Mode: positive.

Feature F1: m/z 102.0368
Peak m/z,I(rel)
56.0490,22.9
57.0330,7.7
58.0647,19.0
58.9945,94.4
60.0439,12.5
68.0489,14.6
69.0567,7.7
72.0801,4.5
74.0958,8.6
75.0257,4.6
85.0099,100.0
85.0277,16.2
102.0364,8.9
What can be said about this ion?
Peaks explained: 85.0099 C4H5S+, 75.0257 C3H7S+, 68.0489 C4H6N+, 58.9945 C2H3S+, 58.0647 C3H8N+, 56.0490 C3H6N+. Composition C4H8NS+; not identified further. May be an in-source fragment. Eluted at 2.0 min.

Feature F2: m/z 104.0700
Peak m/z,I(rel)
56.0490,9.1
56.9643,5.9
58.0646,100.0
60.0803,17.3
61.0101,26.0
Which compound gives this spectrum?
Fragments: 60.0803 C3H10N+, 58.0646 C3H8N+, 56.0490 C3H6N+. Ion C4H10NO2+, likely [M+H]+ of C4H9NO2; structure open. Likely class: Carboxylic acids and derivatives. Eluted at 2.0 min.
Possible structures for C4H9NO2 [M+H]+ (probability): 10% 2-aminobutyric acid, CCC(N)C(=O)O; 3% N-Ethylglycine, CCNCC(=O)O; 3% Dimethylglycine, CN(C)CC(=O)O; 84% not listed

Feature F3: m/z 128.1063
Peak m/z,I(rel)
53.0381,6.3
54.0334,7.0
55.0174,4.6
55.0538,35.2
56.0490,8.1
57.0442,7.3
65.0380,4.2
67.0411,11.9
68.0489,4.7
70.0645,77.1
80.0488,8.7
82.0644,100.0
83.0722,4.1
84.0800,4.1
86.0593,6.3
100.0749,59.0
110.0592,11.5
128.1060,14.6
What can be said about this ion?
Fragment formulas: 100.0749 C5H10NO+, 82.0644 C5H8N+, 80.0488 C5H6N+, 70.0645 C4H8N+, 56.0490 C3H6N+, 55.0538 C4H7+. Composition C7H14NO+; not identified further. Eluted at 2.0 min.

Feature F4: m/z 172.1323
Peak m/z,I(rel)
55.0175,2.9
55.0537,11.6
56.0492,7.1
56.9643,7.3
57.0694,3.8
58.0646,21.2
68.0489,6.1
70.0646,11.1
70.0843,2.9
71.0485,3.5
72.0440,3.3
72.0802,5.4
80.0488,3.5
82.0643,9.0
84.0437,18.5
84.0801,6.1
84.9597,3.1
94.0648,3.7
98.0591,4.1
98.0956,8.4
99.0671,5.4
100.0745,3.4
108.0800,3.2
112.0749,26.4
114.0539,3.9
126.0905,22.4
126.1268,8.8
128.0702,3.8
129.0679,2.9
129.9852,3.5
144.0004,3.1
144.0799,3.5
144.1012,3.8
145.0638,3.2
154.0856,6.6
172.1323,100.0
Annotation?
Fragments: 126.0905 C7H12NO+, 112.0749 C6H10NO+. Ion C9H18NO2+, likely [M+H]+ of C9H17NO2; structure open. Eluted at 2.0 min.

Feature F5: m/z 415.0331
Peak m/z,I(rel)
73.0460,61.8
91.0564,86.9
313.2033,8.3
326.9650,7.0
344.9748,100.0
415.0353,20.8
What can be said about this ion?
Not annotated. Eluted at 2.0 min.

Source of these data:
Species: Homo sapiens
MS platform: Orbitrap Fusion Lumos
Run details: method: C18 HSS T3, positive mode; material: plasma (NIST RM 8231 suite); group: suite 2 material A; extract: cold ethanol protein precipitation
Study: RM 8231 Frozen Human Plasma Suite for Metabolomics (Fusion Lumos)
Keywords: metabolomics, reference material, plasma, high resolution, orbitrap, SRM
